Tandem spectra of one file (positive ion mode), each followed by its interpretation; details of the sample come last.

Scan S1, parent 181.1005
- strong (> 50 %): 146.063 [C6H12NOS+ (H2O + NH3 lost)], 164.074 [C6H14NO2S+ (NH3 lost)]
- medium (10–50 %): 181.100 [C6H17N2O2S+ (precursor)], 145.079 [C6H13N2S+ (2 H2O lost)], 96.995
- weak (≤ 10 %): 120.048 [C4H10NOS+ (C2H7NO lost)], 138.058 [C4H12NO2S+ (C2H5N lost)], 163.090 [C6H15N2OS+ (H2O lost)], 78.984
Annotation: Likely formula C6H16N2O2S ([M+H]+, ion C6H17N2O2S+). Estimated probability 0.77. Elutes at 0.6 min.

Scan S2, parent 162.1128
- strong (> 50 %): 162.113 [C7H16NO3+ (precursor)]
- medium (10–50 %): 84.044 [C4H6NO+ (C3H10O2 lost)], 116.071 [C5H10NO2+ (C2H6O lost)], 102.055 [C4H8NO2+ (C3H8O lost)], 98.060 [C5H8NO+ (C2H8O2 lost)], 103.039 [C4H7O3+ (C3H9N lost)], 85.065 [C5H9O+ (C2H7NO2 lost)], 144.066, 130.050
- weak (≤ 10 %): 88.039 [C3H6NO2+ (C4H10O lost)], 102.091 [C5H12NO+ (C2H4O2 lost)], 84.960, 86.096 [C5H12N+ (C2H4O3 lost)], 85.028 [C4H5O2+ (C3H11NO lost)], 145.050, 144.102 [C7H14NO2+ (H2O lost)], 120.878, 84.081 [C5H10N+ (C2H6O3 lost)], 112.076 [C6H10NO+ (CH6O2 lost)], 75.044 [C3H7O2+ (C4H9NO lost)], 100.076 [C5H10NO+ (C2H6O2 lost)], 111.023
Annotation: Composition C7H16NO3+; not identified further. Estimated probability 0.98. Elutes at 0.7 min.

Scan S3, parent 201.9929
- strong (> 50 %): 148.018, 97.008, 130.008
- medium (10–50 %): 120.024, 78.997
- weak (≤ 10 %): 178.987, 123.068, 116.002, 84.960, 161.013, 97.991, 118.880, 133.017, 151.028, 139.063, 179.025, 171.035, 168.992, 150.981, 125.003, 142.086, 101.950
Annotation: Not annotated. Elutes at 0.8 min.

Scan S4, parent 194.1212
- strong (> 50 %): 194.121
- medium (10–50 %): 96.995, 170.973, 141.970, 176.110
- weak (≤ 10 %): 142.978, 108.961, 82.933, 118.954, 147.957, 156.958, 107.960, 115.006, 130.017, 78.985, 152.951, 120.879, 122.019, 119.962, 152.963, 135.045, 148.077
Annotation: No annotation. Elutes at 0.8 min.

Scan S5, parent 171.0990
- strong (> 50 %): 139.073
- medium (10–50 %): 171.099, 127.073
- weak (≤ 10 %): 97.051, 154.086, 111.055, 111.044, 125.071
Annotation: Likely formula C5H10N6O ([M+H]+, ion C5H11N6O+). Estimated probability 1.00. Elutes at 0.9 min.
Possible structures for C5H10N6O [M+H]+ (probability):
- 2-N-(methoxymethyl)-1,3,5-triazine-2,4,6-triamine, COCNc1nc(N)nc(N)n1 0.46
- not listed 0.54

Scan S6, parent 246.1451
- strong (> 50 %): 86.096 [C5H12N+]
- medium (10–50 %): 133.061 [C4H9N2O3+], 84.081 [C5H10N+], 229.118 [C10H17N2O4+ (NH3 lost)], 147.076 [C5H11N2O3+ (C5H9NO lost)]
- weak (≤ 10 %): 85.028 [C4H5O2+], 102.055 [C4H8NO2+], 200.092 [C9H14NO4+ (CH6N2 lost)], 129.102 [C6H13N2O+], 201.123 [C9H17N2O3+ (CH3NO lost)], 183.113 [C9H15N2O2+ (CH5NO2 lost)], 112.076 [C6H10NO+], 143.118 [C7H15N2O+], 130.050 [C5H8NO3+], 84.044 [C4H6NO+], 87.055 [C3H7N2O+], 246.148, 151.018, 186.076 [C8H12NO4+ (C2H8N2 lost)], 116.070 [C5H10NO2+], 112.050 [C4H6N3O+], 126.055
Annotation: Likely formula C10H19N3O4 ([M+H]+, ion C10H20N3O4+). Likely class: Carboxylic acids and derivatives. Estimated probability 0.99. Elutes at 0.9 min.

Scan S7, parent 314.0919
- strong (> 50 %): 136.062 [C5H6N5+]
- medium (10–50 %): 97.028 [C5H5O2+], 314.093 [C11H16N5O4S+ (precursor)], 230.186
- weak (≤ 10 %): 146.165, 164.057 [C6H6N5O+], 142.086, 296.081, 143.016 [C6H7O2S+], 133.049, 179.037, 178.072 [C7H8N5O+], 129.138, 161.027, 115.039, 85.028, 278.070, 248.078, 140.071, 213.159, 212.175
Annotation: Level 3: C11H15N5O4S | [M+H]+ | 5'-Deoxy-5'-(methylsulfinyl)adenosine or isomer | CS(=O)CC1OC(n2cnc3c(N)ncnc32)C(O)C1O. Elutes at 0.9 min.

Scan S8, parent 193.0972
- strong (> 50 %): 146.060 [C9H8NO+ (CH5NO lost)], 193.097 [C10H13N2O2+ (precursor)]
- medium (10–50 %): 107.960
- weak (≤ 10 %): 151.950, 169.960, 175.087 [C10H11N2O+ (H2O lost)], 149.034, 175.051, 176.070, 165.066, 133.101, 165.030, 158.060, 175.075, 105.070
Annotation: Composition C10H13N2O2+; not identified further. Estimated probability 0.99. Elutes at 1.0 min.

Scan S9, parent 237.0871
- strong (> 50 %): 146.060 [C9H8NO+ (C2H5NO3 lost)]
- medium (10–50 %): 237.088 [C11H13N2O4+ (precursor)]
- weak (≤ 10 %): 219.077, 191.082, 219.113, 218.993
Annotation: Composition C11H13N2O4+; not identified further. Estimated probability 0.99. Elutes at 1.0 min.
Possible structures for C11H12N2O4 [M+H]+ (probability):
- 3-(3-hydroxy-2-oxo-2,3-dihydro-1H-indol-3-yl)-alanine, NC(CC1(O)C(=O)Nc2ccccc21)C(=O)O 0.34
- O=C(O)C(Cc1c[nH]c2ccc(O)cc12)NO 0.06
- Formylkynurenine, NC(CC(=O)c1ccccc1NC=O)C(=O)O 0.04
- not listed 0.56

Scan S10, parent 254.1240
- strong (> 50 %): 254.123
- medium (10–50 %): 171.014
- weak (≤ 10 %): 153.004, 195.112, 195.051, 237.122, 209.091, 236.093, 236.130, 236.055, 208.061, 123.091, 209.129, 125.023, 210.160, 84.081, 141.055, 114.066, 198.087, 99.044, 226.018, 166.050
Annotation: Unknown. Elutes at 1.0 min.

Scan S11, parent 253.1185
- strong (> 50 %): 253.119 [C12H17N2O4+ (precursor)]
- medium (10–50 %): 136.076 [C8H10NO+]
- weak (≤ 10 %): 235.108 [C12H15N2O3+ (H2O lost)], 207.113 [C11H15N2O2+ (CH2O2 lost)], 136.062, 137.065, 159.092 [C10H11N2+ (C2H6O4 lost)], 209.128 [C11H17N2O2+ (CO2 lost)], 177.102 [C10H13N2O+ (C2H4O3 lost)], 207.076 [C10H11N2O3+ (C2H6O lost)], 235.071, 110.060 [C6H8NO+], 208.061 [C10H10NO4+ (C2H7N lost)], 162.055 [C9H8NO2+ (C3H9NO2 lost)], 236.056, 164.070 [C9H10NO2+ (C3H7NO2 lost)], 144.066 [C6H10NO3+], 181.097 [C9H13N2O2+ (C3H4O2 lost)], 190.050 [C10H8NO3+ (C2H9NO lost)], 84.081 [C5H10N+], 165.066 [C8H9N2O2+ (C4H8O2 lost)], 161.096 [C11H13O+ (CH4N2O3 lost)]
Annotation: Composition C12H17N2O4+; not identified further. Estimated probability 0.99. Elutes at 1.0 min.

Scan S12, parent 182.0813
- strong (> 50 %): 103.039 [C4H7O3+ (C5H5N lost)], 182.080 [C9H12NO3+ (precursor)], 136.076 [C8H10NO+ (CH2O2 lost)], 150.055 [C8H8NO2+ (CH4O lost)]
- medium (10–50 %): 87.044 [C4H7O2+ (C5H5NO lost)], 165.055 [C9H9O3+ (NH3 lost)], 107.070, 164.070 [C9H10NO2+ (H2O lost)], 119.070, 123.044 [C7H7O2+ (C2H5NO lost)], 119.049 [C8H7O+ (CH5NO2 lost)], 89.060 [C4H9O2+ (C5H3NO lost)], 147.044 [C9H7O2+ (H2O + NH3 lost)], 140.070 [C7H10NO2+ (C2H2O lost)], 168.065 [C8H10NO3+ (CH2 lost)], 147.065, 165.076
- weak (≤ 10 %): 132.044 [C8H6NO+ (CH6O2 lost)], 164.034, 91.054 [C7H7+ (C2H5NO3 lost)], 122.060 [C7H8NO+ (C2H4O2 lost)], 154.050 [C7H8NO3+ (C2H4 lost)]
Annotation: Composition C9H12NO3+; not identified further. Estimated probability 1.00. Elutes at 1.0 min.

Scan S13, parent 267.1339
- strong (> 50 %): 267.133 [C13H19N2O4+ (precursor)]
- medium (10–50 %): 150.055 [C8H8NO2+]
- weak (≤ 10 %): 249.124 [C13H17N2O3+ (H2O lost)], 249.087, 249.003, 221.129 [C12H17N2O2+ (CH2O2 lost)], 138.102, 123.079, 223.106, 221.090, 203.081 [C11H11N2O2+ (C2H8O2 lost)], 231.075, 179.081 [C9H11N2O2+ (C4H8O2 lost)], 158.081 [C7H12NO3+], 250.071, 122.071, 207.076 [C10H11N2O3+ (C3H8O lost)], 223.071 [C10H11N2O4+ (C3H8 lost)], 223.142, 95.049 [C6H7O+], 235.108 [C12H15N2O3+ (CH4O lost)], 161.095
Annotation: Composition C13H19N2O4+; not identified further. Estimated probability 0.94. Elutes at 1.1 min.

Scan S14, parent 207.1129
- strong (> 50 %): 207.113 [C11H15N2O2+ (precursor)]
- medium (10–50 %): 189.103 [C11H13N2O+ (H2O lost)]
- weak (≤ 10 %): 81.034 [C5H5O+], 179.045, 179.118 [C10H15N2O+ (CO lost)], 125.024, 179.082 [C9H11N2O2+ (C2H4 lost)], 161.070 [C9H9N2O+ (C2H6O lost)], 109.065 [C7H9O+ (C4H6N2O lost)], 189.068, 161.096, 165.127, 160.953, 149.096 [C10H13O+ (CH2N2O lost)], 145.076 [C9H9N2+ (C2H6O2 lost)], 161.012, 189.127, 190.085 [C11H12NO2+ (NH3 lost)], 161.132, 147.117, 146.060 [C9H8NO+ (C2H7NO lost)], 176.070 [C10H10NO2+ (CH5N lost)]
Annotation: Composition C11H15N2O2+; not identified further. Estimated probability 0.98. Elutes at 1.1 min.

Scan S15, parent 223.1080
- strong (> 50 %): 223.107 [C11H15N2O3+ (precursor)]
- medium (10–50 %): 205.096 [C11H13N2O2+ (H2O lost)], 177.103 [C10H13N2O+ (CH2O2 lost)]
- weak (≤ 10 %): 205.061, 195.077 [C9H11N2O3+ (C2H4 lost)], 162.079 [C9H10N2O+•], 163.112, 191.081 [C10H11N2O2+ (CH4O lost)], 164.071 [C9H10NO2+ (C2H5NO lost)], 179.117 [C10H15N2O+ (CO2 lost)], 179.081 [C9H11N2O2+ (C2H4O lost)], 107.085 [C8H11+], 167.070 [C9H11O3+ (C2H4N2 lost)], 125.059 [C7H9O2+ (C4H6N2O lost)], 177.127, 177.090, 93.070 [C7H9+], 177.066 [C9H9N2O2+ (C2H6O lost)], 205.122, 121.101, 206.081 [C11H12NO3+ (NH3 lost)], 149.023 [C8H5O3+ (C3H10N2 lost)]
Annotation: Composition C11H15N2O3+; not identified further. Estimated probability 0.97. Elutes at 1.1 min.

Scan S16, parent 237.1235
- strong (> 50 %): 237.125 [C12H17N2O3+ (precursor)]
- medium (10–50 %): 146.060 [C9H8NO+ (C3H9NO2 lost)]
- weak (≤ 10 %): 219.114, 219.078, 193.072, 191.081 [C10H11N2O2+ (C2H6O lost)], 164.070 [C9H10NO2+ (C3H7NO lost)], 177.103 [C10H13N2O+ (C2H4O2 lost)], 191.119, 209.092 [C10H13N2O3+ (C2H4 lost)], 173.013, 193.134 [C11H17N2O+ (CO2 lost)], 209.129 [C11H17N2O2+ (CO lost)], 193.097 [C10H13N2O2+ (C2H4O lost)], 149.096 [C10H13O+ (C2H4N2O2 lost)], 195.077, 177.066 [C9H9N2O2+ (C3H8O lost)], 191.105, 192.066 [C10H10NO3+ (C2H7N lost)], 136.050, 191.144, 177.091
Annotation: Composition C12H17N2O3+; not identified further. Estimated probability 0.99. Elutes at 1.2 min.

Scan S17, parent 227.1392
- strong (> 50 %): 227.139 [C11H19N2O3+ (precursor)]
- medium (10–50 %): 182.081 [C9H12NO3+ (C2H7N lost)]
- weak (≤ 10 %): 209.129 [C11H17N2O2+ (H2O lost)], 168.065 [C8H10NO3+ (C3H9N lost)], 167.070 [C9H11O3+ (C2H8N2 lost)], 181.098, 138.066, 209.094, 181.134 [C10H17N2O+ (CH2O2 lost)], 98.096 [C6H12N+], 210.076, 167.082 [C8H11N2O2+ (C3H8O lost)], 210.112 [C11H16NO3+ (NH3 lost)], 181.049, 153.066 [C7H9N2O2+ (C4H10O lost)], 84.081 [C5H10N+], 121.065 [C8H9O+], 195.076, 121.101, 82.065 [C5H8N+], 123.091, 163.075 [C10H11O2+ (CH8N2O lost)]
Annotation: Composition C11H19N2O3+; not identified further. Estimated probability 0.98. Elutes at 1.2 min.

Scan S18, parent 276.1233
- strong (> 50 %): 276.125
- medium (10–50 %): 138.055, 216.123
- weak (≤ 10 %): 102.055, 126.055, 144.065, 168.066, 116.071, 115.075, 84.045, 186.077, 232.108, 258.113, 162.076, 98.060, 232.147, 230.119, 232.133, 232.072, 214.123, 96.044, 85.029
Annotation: Unassigned. Elutes at 1.2 min.

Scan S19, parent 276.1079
- strong (> 50 %): 138.055 [C7H8NO2+]
- medium (10–50 %): 216.123, 126.055 [C6H8NO2+], 144.066 [C6H10NO3+], 168.066 [C8H10NO3+], 186.076 [C8H12NO4+ (C3H6O3 lost)]
- weak (≤ 10 %): 102.055 [C4H8NO2+], 84.045 [C4H6NO+], 98.060 [C5H8NO+], 96.045 [C5H6NO+], 115.075 [C6H11O2+], 116.071, 258.114, 97.029, 109.028, 230.117, 232.109, 258.087, 162.076, 127.039, 232.145, 232.135
Annotation: Composition C11H18NO7+; not identified further. Estimated probability 1.00. Elutes at 1.3 min.

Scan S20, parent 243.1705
- strong (> 50 %): 243.171 [C12H23N2O3+ (precursor)]
- medium (10–50 %): 171.113 [C8H15N2O2+ (C4H8O lost)]
- weak (≤ 10 %): 127.050 [C5H7N2O2+], 140.107 [C8H14NO+], 148.018, 197.128 [C10H17N2O2+ (C2H6O lost)], 180.064, 225.160 [C12H21N2O2+ (H2O lost)], 225.126, 225.073, 99.044 [C5H7O2+], 130.008, 98.060 [C5H8NO+], 84.081 [C5H10N+], 137.060, 95.049 [C6H7O+], 111.044 [C6H7O2+], 197.067, 107.049 [C7H7O+], 151.039, 139.087 [C7H11N2O+], 86.097 [C5H12N+]
Annotation: Composition C12H23N2O3+; not identified further. Estimated probability 0.98. Elutes at 1.3 min.

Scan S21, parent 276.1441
- strong (> 50 %): 138.055 [C7H8NO2+]
- medium (10–50 %): 216.123 [C10H18NO4+ (C2H4O2 lost)], 144.066 [C6H10NO3+], 126.055 [C6H8NO2+], 168.066, 186.076 [C8H12NO4+ (C4H10O2 lost)]
- weak (≤ 10 %): 102.055 [C4H8NO2+], 98.060 [C5H8NO+], 84.045 [C4H6NO+], 96.045 [C5H6NO+], 162.076, 116.071, 258.113, 115.076, 109.029, 230.116, 232.147, 97.028, 81.034, 232.108, 99.044, 173.129
Annotation: Composition C12H22NO6+; not identified further. Estimated probability 0.99. Elutes at 1.4 min.

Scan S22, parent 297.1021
- strong (> 50 %): 122.071 [C6H8N3+], 297.102 [C12H17N4O3S+ (precursor)]
- medium (10–50 %): 269.107 [C11H17N4O2S+ (CO lost)]
- weak (≤ 10 %): 165.102 [C9H13N2O+], 279.136, 279.098, 81.045 [C4H5N2+], 188.118 [C11H14N3+], 251.103, 205.144, 84.081, 123.080, 251.139, 148.042, 152.071, 136.076, 261.086, 252.134, 167.093, 233.086, 163.098, 237.003
Annotation: Composition C12H17N4O3S+; not identified further. Estimated probability 0.98. Elutes at 1.4 min.

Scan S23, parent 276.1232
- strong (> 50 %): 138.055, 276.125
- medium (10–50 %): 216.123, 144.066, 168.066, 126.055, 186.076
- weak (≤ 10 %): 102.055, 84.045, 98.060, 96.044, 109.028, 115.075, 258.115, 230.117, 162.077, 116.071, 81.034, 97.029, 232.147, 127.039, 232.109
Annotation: No confident match or formula. Elutes at 1.4 min.

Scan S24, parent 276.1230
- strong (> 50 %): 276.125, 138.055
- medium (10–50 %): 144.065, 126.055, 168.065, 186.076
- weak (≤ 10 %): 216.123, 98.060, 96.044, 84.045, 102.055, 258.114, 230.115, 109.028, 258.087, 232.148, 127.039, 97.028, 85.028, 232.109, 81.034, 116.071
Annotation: Unassigned. Elutes at 1.5 min.

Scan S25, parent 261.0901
- strong (> 50 %): 172.043 [C7H10NO2S+ (C3H7NO2 lost)]
- medium (10–50 %): 261.089 [C10H17N2O4S+ (precursor)], 101.042 [C5H9S+]
- weak (≤ 10 %): 244.063 [C10H14NO4S+ (NH3 lost)], 215.085 [C9H15N2O2S+ (CH2O2 lost)], 140.070 [C7H10NO2+], 243.077, 127.021, 198.058, 197.074, 217.095, 182.077, 112.076, 158.118, 76.022, 86.096
Annotation: Likely formula C10H16N2O4S ([M+H]+, ion C10H17N2O4S+). Likely class: Carboxylic acids and derivatives. Estimated probability 0.93. Elutes at 1.5 min.

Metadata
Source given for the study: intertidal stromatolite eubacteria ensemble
MS platform: Q Exactive
Preparation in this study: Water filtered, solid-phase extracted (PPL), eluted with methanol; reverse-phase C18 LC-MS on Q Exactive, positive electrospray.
Material: pool water (dissolved organic matter)
Setting: stromatolite barrage pool
Method: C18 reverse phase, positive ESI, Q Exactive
Site: S6
Study: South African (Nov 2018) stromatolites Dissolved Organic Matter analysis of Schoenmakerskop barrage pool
